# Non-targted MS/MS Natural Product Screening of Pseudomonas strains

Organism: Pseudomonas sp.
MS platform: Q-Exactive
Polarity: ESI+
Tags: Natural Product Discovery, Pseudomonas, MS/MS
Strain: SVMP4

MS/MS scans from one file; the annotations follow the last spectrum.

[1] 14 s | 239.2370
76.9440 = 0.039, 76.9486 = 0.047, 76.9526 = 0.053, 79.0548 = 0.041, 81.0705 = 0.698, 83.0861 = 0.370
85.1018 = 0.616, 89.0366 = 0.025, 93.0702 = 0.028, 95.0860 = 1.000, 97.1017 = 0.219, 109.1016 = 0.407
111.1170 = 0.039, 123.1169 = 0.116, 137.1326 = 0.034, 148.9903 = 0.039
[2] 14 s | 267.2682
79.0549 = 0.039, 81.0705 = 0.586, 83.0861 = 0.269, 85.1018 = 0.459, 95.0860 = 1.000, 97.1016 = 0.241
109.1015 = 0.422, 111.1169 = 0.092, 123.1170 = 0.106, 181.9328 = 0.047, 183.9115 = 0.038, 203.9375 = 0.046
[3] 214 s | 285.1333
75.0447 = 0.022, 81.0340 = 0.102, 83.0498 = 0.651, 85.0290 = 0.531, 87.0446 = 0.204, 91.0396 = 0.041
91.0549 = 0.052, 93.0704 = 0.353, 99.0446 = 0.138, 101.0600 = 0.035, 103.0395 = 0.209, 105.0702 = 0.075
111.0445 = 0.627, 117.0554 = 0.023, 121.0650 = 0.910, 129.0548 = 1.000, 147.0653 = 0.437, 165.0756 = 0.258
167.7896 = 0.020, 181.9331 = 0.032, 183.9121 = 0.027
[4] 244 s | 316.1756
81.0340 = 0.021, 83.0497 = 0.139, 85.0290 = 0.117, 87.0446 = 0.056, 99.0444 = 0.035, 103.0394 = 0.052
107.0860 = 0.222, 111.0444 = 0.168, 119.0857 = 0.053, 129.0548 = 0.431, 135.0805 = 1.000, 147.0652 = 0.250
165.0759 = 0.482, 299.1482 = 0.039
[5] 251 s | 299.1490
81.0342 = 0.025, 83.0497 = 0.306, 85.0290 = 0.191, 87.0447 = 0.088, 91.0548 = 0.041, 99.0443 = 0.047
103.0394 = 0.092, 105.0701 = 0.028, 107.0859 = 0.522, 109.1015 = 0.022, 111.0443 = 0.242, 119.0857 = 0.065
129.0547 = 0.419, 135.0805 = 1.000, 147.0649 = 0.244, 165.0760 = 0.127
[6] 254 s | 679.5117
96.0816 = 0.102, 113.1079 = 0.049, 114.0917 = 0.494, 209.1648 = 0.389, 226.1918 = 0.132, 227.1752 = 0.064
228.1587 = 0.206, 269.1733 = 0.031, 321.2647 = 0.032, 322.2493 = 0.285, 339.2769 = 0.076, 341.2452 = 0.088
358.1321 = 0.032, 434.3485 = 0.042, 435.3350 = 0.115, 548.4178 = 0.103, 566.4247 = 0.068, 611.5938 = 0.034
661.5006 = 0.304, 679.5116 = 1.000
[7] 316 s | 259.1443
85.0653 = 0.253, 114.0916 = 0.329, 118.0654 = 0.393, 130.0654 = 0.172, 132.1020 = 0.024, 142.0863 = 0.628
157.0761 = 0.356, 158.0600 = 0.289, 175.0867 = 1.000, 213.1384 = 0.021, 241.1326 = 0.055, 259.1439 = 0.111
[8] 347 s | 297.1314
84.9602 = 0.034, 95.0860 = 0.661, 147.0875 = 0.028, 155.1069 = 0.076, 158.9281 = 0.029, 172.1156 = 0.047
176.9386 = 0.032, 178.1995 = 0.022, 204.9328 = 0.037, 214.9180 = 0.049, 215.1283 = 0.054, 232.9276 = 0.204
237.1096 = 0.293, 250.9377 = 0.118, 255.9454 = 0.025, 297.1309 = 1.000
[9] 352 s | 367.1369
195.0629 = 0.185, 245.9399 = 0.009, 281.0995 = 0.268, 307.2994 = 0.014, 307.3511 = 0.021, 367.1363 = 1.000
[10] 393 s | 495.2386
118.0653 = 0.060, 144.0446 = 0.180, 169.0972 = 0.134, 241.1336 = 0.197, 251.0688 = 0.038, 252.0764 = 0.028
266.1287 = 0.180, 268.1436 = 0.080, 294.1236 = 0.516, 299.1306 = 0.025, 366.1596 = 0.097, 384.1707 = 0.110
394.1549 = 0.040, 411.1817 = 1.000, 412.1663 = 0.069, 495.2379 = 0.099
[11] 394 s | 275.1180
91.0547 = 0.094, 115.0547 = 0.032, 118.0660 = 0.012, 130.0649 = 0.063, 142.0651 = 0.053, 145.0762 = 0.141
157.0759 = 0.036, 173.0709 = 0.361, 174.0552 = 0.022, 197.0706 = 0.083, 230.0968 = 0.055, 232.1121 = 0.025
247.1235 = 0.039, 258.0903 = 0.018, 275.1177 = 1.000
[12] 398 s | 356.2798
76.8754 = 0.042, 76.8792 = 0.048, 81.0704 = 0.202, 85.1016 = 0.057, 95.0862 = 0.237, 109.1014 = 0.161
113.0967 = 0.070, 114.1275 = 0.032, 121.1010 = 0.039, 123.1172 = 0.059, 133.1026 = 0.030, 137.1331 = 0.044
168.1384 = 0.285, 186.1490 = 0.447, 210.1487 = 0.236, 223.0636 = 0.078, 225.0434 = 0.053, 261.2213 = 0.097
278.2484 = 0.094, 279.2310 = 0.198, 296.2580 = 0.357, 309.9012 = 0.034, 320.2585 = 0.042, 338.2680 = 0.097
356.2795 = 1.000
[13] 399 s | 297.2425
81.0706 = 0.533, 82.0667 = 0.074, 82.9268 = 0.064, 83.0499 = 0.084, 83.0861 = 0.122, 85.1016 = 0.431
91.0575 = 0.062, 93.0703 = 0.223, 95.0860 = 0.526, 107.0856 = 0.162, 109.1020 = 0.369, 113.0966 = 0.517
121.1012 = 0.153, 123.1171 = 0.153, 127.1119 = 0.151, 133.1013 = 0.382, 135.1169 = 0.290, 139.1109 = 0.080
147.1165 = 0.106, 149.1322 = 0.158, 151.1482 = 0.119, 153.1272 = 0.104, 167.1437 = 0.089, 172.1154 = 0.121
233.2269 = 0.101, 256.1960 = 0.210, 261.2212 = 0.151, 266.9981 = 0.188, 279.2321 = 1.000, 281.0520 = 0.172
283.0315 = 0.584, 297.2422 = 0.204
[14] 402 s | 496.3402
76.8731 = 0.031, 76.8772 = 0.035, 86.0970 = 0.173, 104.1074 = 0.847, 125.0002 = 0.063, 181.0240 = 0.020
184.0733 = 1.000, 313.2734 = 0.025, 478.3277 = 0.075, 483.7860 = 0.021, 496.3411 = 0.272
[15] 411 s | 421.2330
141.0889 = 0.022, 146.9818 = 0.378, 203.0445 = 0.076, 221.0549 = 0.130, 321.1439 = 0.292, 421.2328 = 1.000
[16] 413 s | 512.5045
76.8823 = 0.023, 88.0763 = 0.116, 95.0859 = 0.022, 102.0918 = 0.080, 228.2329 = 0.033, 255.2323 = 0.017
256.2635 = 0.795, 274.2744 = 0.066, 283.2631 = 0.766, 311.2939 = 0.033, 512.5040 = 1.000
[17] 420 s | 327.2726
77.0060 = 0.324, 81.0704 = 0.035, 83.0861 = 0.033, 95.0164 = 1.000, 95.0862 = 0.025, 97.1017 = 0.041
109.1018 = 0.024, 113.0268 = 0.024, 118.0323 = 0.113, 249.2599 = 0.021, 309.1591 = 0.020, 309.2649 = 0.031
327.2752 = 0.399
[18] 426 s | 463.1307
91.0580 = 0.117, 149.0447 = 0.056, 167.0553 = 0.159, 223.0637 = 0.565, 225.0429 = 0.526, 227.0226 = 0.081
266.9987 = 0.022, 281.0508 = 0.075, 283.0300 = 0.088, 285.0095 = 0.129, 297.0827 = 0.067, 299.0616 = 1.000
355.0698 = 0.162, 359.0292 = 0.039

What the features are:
1 (239.2370): The ion is C16H31O+. Class: Fatty Acyls.
Fragment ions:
  m/z 79.0548 C6H7+
  m/z 81.0705 C6H9+
  m/z 83.0861 C6H11+
  m/z 85.1018 C6H13+
  m/z 95.0860 C7H11+
  m/z 97.1017 C7H13+
  m/z 109.1016 C8H13+
  m/z 123.1169 C9H15+
2 (267.2682): The ion is C18H35O+. Class: Fatty Acyls. Confidence 1.00.
Ranked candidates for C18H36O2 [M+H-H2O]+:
  stearic acid, CCCCCCCCCCCCCCCCCC(=O)O (0.10)
  none of these (0.90)
Fragment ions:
  m/z 81.0705 C6H9+
  m/z 83.0861 C6H11+
  m/z 85.1018 C6H13+
  m/z 95.0860 C7H11+
  m/z 97.1016 C7H13+
  m/z 109.1015 C8H13+
  m/z 111.1169 C8H15+
  m/z 123.1170 C9H15+
3 (285.1333): C14H21O6+; most likely C14H20O6 as [M+H]+. No structure assigned. Confidence 0.96.
Fragment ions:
  m/z 81.0340 C5H5O+
  m/z 83.0498 C5H7O+
  m/z 85.0290 C4H5O2+
  m/z 87.0446 C4H7O2+
  m/z 91.0396 C3H7O3+
  m/z 91.0549 C7H7+
  m/z 93.0704 C7H9+
  m/z 99.0446 C5H7O2+
  m/z 103.0395 C4H7O3+
  m/z 105.0702 C8H9+
  m/z 111.0445 C6H7O2+
  m/z 121.0650 C8H9O+
  m/z 129.0548 C6H9O3+
  m/z 147.0653 C6H11O4+
  m/z 165.0756 C6H13O5+
4 (316.1756): The ion is C15H26NO6+.
Fragment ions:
  m/z 83.0497 C5H7O+
  m/z 85.0290 C4H5O2+
  m/z 87.0446 C4H7O2+
  m/z 103.0394 C4H7O3+
  m/z 107.0860 C8H11+
  m/z 111.0444 C6H7O2+
  m/z 119.0857 C9H11+
  m/z 129.0548 C6H9O3+
  m/z 135.0805 C9H11O+
  m/z 147.0652 C6H11O4+
  m/z 165.0759 C6H13O5+
5 (299.1490): C15H23O6+; most likely C15H22O6 as [M+H]+. No structure assigned. Confidence 0.98.
Ranked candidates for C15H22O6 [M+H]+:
  Cc1ccc(C2OCC(O)C(C(O)C(O)CO)O2)cc1C (0.11)
  Cc1ccc(C2OC(CO)C(O)C(C(O)CO)O2)cc1C (0.08)
  Cc1ccc(C2OCC(O)C(C(O)C(O)CO)O2)c(C)c1 (0.06)
  none of these (0.75)
Fragment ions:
  m/z 83.0497 C5H7O+
  m/z 85.0290 C4H5O2+
  m/z 87.0447 C4H7O2+
  m/z 91.0548 C7H7+
  m/z 99.0443 C5H7O2+
  m/z 103.0394 C4H7O3+
  m/z 107.0859 C8H11+
  m/z 111.0443 C6H7O2+
  m/z 119.0857 C9H11+
  m/z 129.0547 C6H9O3+
  m/z 135.0805 C9H11O+
  m/z 147.0649 C6H11O4+
  m/z 165.0760 C6H13O5+
6 (679.5117): The ion is C36H67N6O6+. Class: Lactams.
Fragment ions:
  m/z 96.0816 C6H10N+
  m/z 113.1079 C6H13N2+
  m/z 114.0917 C6H12NO+
  m/z 209.1648 C12H21N2O+
  m/z 226.1918 C12H24N3O+
  m/z 269.1733 C11H21N6O2+
  m/z 321.2647 C17H37O5+
  m/z 322.2493 C18H32N3O2+
  m/z 339.2769 C18H35N4O2+
  m/z 434.3485 C23H48NO6+
  m/z 435.3350 C24H43N4O3+
  m/z 548.4178 C30H54N5O4+
  m/z 679.5116 C36H67N6O6+ (precursor)
7 (259.1443): The ion is C15H19N2O2+. Class: Indoles and derivatives.
Fragment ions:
  m/z 85.0653 C5H9O+
  m/z 114.0916 C6H12NO+
  m/z 118.0654 C8H8N+
  m/z 130.0654 C9H8N+
  m/z 142.0863 C7H12NO2+
  m/z 157.0761 C10H9N2+
  m/z 158.0600 C10H8NO+
  m/z 175.0867 C10H11N2O+
  m/z 259.1439 C15H19N2O2+ (precursor)
8 (297.1314): C13H22NaO6+; most likely C13H22O6 as [M+Na]+. No structure assigned. Class: Carboxylic acids and derivatives.
Ranked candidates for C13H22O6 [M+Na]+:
  2,2-bis(acetyloxymethyl)pentyl acetate, CCCC(COC(C)=O)(COC(C)=O)COC(C)=O (0.14)
  4,7-diacetyloxyheptyl acetate, CC(=O)OCCCC(CCCOC(C)=O)OC(C)=O (0.06)
  (3,5-diacetyloxy-2,4-dimethylpentyl) acetate, CC(=O)OCC(C)C(OC(C)=O)C(C)COC(C)=O (0.06)
  CCCCC(OC(C)=O)C(COC(C)=O)OC(C)=O (in silico) (0.06)
  none of these (0.68)
Fragment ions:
  m/z 95.0860 C7H11+
  m/z 155.1069 C9H15O2+
  m/z 215.1283 C11H19O4+
  m/z 297.1309 C13H22NaO6+ (precursor)
9 (367.1369): The ion is C16H24NaO8+. Confidence 0.96.
Fragment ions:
  m/z 195.0629 C8H12NaO4+
  m/z 281.0995 C12H18NaO6+
  m/z 367.1363 C16H24NaO8+ (precursor)
10 (495.2386): Unknown.
11 (275.1180): Tentative composition C18H15N2O+. Confidence 0.85.
Fragment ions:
  m/z 91.0547 C7H7+
  m/z 115.0547 C9H7+
  m/z 130.0649 C9H8N+
  m/z 142.0651 C10H8N+
  m/z 145.0762 C9H9N2+
  m/z 157.0759 C10H9N2+
  m/z 173.0709 C10H9N2O+
  m/z 230.0968 C17H12N+
  m/z 232.1121 C17H14N+
  m/z 247.1235 C17H15N2+
  m/z 275.1177 C18H15N2O+ (precursor)
12 (356.2798): The ion is C20H38NO4+.
Fragment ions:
  m/z 81.0704 C6H9+
  m/z 85.1016 C6H13+
  m/z 95.0862 C7H11+
  m/z 109.1014 C8H13+
  m/z 113.0967 C7H13O+
  m/z 114.1275 C7H16N+
  m/z 121.1010 C9H13+
  m/z 123.1172 C9H15+
  m/z 133.1026 C10H13+
  m/z 137.1331 C10H17+
  m/z 168.1384 C10H18NO+
  m/z 186.1490 C10H20NO2+
  m/z 261.2213 C18H29O+
  m/z 278.2484 C18H32NO+
  m/z 320.2585 C20H34NO2+
  m/z 356.2795 C20H38NO4+ (precursor)
13 (297.2425): The ion is C18H33O3+.
Fragment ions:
  m/z 81.0706 C6H9+
  m/z 83.0499 C5H7O+
  m/z 83.0861 C6H11+
  m/z 85.1016 C6H13+
  m/z 93.0703 C7H9+
  m/z 95.0860 C7H11+
  m/z 107.0856 C8H11+
  m/z 109.1020 C8H13+
  m/z 113.0966 C7H13O+
  m/z 121.1012 C9H13+
  m/z 123.1171 C9H15+
  m/z 127.1119 C8H15O+
  m/z 133.1013 C10H13+
  m/z 135.1169 C10H15+
  m/z 147.1165 C11H15+
  m/z 149.1322 C11H17+
  m/z 151.1482 C11H19+
  m/z 153.1272 C10H17O+
  m/z 167.1437 C11H19O+
  m/z 233.2269 C17H29+
  m/z 261.2212 C18H29O+
  m/z 279.2321 C18H31O2+
  m/z 297.2422 C18H33O3+ (precursor)
14 (496.3402): Lipid: LPC 16:0 (C24H50NO7P, [M+H]+).
Fragment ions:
  m/z 86.0970 C5H12N+
  m/z 104.1074 C5H14NO+
  m/z 125.0002 C2H6O4P+
  m/z 184.0733 C5H15NO4P+
  m/z 496.3411 C24H51NO7P+ (precursor)
15 (421.2330): C18H39NaO7P+; most likely C18H39O7P as [M+Na]+. No structure assigned. Class: Organic phosphoric acids and derivatives.
Ranked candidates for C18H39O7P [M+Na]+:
  Tri(butoxyethyl)phosphate, CCCCOCCOP(=O)(OCCOCCCC)OCCOCCCC (0.17)
  none of these (0.83)
Fragment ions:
  m/z 141.0889 C6H14NaO2+
  m/z 146.9818 C2H5NaO4P+
  m/z 203.0445 C6H13NaO4P+
  m/z 221.0549 C6H15NaO5P+
  m/z 321.1439 C12H27NaO6P+
  m/z 421.2328 C18H39NaO7P+ (precursor)
16 (512.5045): The ion is C32H66NO3+. Confidence 0.99.
Fragment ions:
  m/z 88.0763 C4H10NO+
  m/z 102.0918 C5H12NO+
  m/z 228.2329 C14H30NO+
  m/z 256.2635 C16H34NO+
  m/z 274.2744 C16H36NO2+
  m/z 283.2631 C18H35O2+
  m/z 512.5040 C32H66NO3+ (precursor)
17 (327.2726): No confident match or formula.
18 (463.1307): The ion is C23H22F3N2O3S+.
Fragment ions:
  m/z 91.0580 C4H11S+
  m/z 167.0553 C6H12FO2S+
  m/z 297.0827 C20H10FN2+
  m/z 299.0616 C16H13NO3S+•
  m/z 355.0698 C19H10F3N2O2+
